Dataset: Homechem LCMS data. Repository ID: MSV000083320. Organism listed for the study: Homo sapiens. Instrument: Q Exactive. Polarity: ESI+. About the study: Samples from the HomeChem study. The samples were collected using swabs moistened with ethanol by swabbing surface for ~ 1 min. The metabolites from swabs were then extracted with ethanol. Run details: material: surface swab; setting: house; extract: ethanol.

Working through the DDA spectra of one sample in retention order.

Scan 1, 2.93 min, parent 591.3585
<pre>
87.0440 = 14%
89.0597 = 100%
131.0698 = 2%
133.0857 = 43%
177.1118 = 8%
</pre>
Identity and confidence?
Neutral formula C26H54O14 ([M+H]+); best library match HO-PEG13-OH, SMILES OCCOCCOCCOCCOCCOCCOCCOCCOCCOCCOCCOCCOCCO.
Assigned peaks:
- 87.0440 C4H7O2+
- 89.0597 C4H9O2+ from *CCOCCO
- 131.0698 C6H11O3+
- 133.0857 C6H13O3+ from *CCOCCOCCO
- 177.1118 C8H17O4+ from *CCOCCOCCOCCO

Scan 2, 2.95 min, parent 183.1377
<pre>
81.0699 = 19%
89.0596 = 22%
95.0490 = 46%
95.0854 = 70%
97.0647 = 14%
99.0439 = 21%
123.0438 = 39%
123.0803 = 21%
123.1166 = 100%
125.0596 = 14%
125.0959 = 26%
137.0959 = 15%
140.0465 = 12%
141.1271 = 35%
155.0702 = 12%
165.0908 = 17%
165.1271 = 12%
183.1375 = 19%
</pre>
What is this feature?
Composition C11H19O2+; not identified further.
Assigned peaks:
- 81.0699 C6H9+
- 95.0490 C6H7O+ loss of C5H12O
- 95.0854 C7H11+ loss of C4H8O2
- 97.0647 C6H9O+ loss of C5H10O
- 99.0439 C5H7O2+ loss of C6H12
- 123.0803 C8H11O+ loss of C3H8O
- 123.1166 C9H15+ loss of C2H4O2
- 125.0596 C7H9O2+ loss of C4H10
- 125.0959 C8H13O+ loss of C3H6O
- 137.0959 C9H13O+ loss of C2H6O
- 141.1271 C9H17O+ loss of C2H2O
- 165.1271 C11H17O+ loss of H2O
- 183.1375 precursor

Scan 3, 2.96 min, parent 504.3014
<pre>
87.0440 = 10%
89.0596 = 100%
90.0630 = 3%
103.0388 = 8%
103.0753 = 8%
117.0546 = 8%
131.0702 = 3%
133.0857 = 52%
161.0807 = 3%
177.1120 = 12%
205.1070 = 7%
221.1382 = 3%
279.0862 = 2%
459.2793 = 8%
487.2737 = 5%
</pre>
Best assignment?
C21H46NO12+; most likely C21H42O12 as [M+NH4]+. No structure assigned. Class: Carboxylic acids and derivatives.
Chance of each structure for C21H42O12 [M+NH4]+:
- O=C(O)CCOCCOCCOCCOCCOCCOCCOCCOCCOCCO 0.15
- COC(=O)COCCOCCOCCOCCOCCOCCOCCOCCOCCO 0.07
- not listed 0.78
Assigned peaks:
- 87.0440 C4H7O2+
- 89.0596 C4H9O2+
- 103.0388 C4H7O3+
- 103.0753 C5H11O2+
- 117.0546 C5H9O3+
- 133.0857 C6H13O3+
- 177.1120 C8H17O4+
- 205.1070 C9H17O5+
- 459.2793 C20H43O11+ loss of CH3NO
- 487.2737 C21H43O12+ loss of NH3

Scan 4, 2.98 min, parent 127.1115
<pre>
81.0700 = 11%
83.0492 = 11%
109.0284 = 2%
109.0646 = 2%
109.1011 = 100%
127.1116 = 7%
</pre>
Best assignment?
Composition C8H15O+; not identified further.
Assigned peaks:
- 81.0700 C6H9+ loss of C2H6O
- 83.0492 C5H7O+ loss of C3H8
- 109.1011 C8H13+ loss of H2O
- 127.1116 precursor

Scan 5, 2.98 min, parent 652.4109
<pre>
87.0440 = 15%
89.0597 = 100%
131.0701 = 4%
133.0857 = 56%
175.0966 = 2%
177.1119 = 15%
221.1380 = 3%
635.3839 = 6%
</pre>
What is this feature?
Tentative: HO-PEG14-OH (C28H58O15, [M+NH4]+), OCCOCCOCCOCCOCCOCCOCCOCCOCCOCCOCCOCCOCCOCCO, or a close isomer.
Assigned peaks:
- 87.0440 C4H7O2+
- 89.0597 C4H9O2+
- 131.0701 C6H11O3+
- 133.0857 C6H13O3+
- 175.0966 C8H15O4+
- 177.1119 C8H17O4+
- 221.1380 C10H21O5+

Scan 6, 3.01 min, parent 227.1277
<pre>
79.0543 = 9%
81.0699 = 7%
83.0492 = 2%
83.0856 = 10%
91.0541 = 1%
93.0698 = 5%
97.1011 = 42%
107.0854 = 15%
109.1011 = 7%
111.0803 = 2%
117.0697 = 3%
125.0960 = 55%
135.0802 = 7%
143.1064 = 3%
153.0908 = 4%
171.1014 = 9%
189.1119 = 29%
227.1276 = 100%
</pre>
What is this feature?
Composition C12H19O4+; not identified further. Possibly formed in the source.
Assigned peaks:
- 79.0543 C6H7+
- 81.0699 C6H9+
- 83.0856 C6H11+
- 93.0698 C7H9+
- 97.1011 C7H13+
- 107.0854 C8H11+
- 109.1011 C8H13+
- 117.0697 C9H9+
- 125.0960 C8H13O+
- 135.0802 C9H11O+ loss of C3H8O3
- 143.1064 C8H15O2+ loss of C4H4O2
- 153.0908 C9H13O2+ loss of C3H6O2
- 171.1014 C9H15O3+ loss of C3H4O
- 189.1119 C9H17O4+ loss of C3H2
- 227.1276 precursor

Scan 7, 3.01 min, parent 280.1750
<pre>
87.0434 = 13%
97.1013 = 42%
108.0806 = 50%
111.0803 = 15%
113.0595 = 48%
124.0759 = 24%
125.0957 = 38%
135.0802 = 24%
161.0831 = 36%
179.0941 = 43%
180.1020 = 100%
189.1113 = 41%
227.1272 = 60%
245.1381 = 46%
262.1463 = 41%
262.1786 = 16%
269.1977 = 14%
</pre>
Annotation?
Best ion formula, uncertain: C12H26NO6+.
Assigned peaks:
- 87.0434 C4H7O2+
- 97.1013 C7H13+
- 111.0803 C7H11O+
- 113.0595 C6H9O2+
- 125.0957 C8H13O+
- 135.0802 C9H11O+
- 161.0831 C10H11NO+•
- 179.0941 C10H13NO2+•
- 180.1020 C10H14NO2+
- 189.1113 C9H17O4+ loss of C3H9NO2
- 227.1272 C12H19O4+ loss of 2 H2O + NH3
- 245.1381 C12H21O5+ loss of H2O + NH3

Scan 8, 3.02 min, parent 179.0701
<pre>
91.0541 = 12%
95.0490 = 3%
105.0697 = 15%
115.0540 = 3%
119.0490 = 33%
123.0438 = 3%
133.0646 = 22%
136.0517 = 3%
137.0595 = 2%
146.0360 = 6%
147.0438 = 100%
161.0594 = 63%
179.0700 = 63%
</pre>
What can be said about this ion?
Coniferyl aldehyde, C10H10O3, [M+H]+, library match (level 2). SMILES COc1cc(C=CC=O)ccc1O. Compound class: Phenols.
Assigned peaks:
- 91.0541 C7H7+ benzyl/tropylium
- 95.0490 C6H7O+ loss of C4H4O2
- 105.0697 C8H9+ loss of C2H2O3
- 115.0540 C9H7+ loss of CH2O2 + H2O
- 119.0490 C8H7O+ loss of C2H4O2
- 123.0438 C7H7O2+ from *c1ccc(O)c(OC)c1
- 133.0646 C9H9O+ loss of CH2O2
- 137.0595 C8H9O2+ loss of C2H2O
- 147.0438 C9H7O2+ coumaroyl acylium
- 161.0594 C10H9O2+ loss of H2O
- 179.0700 precursor
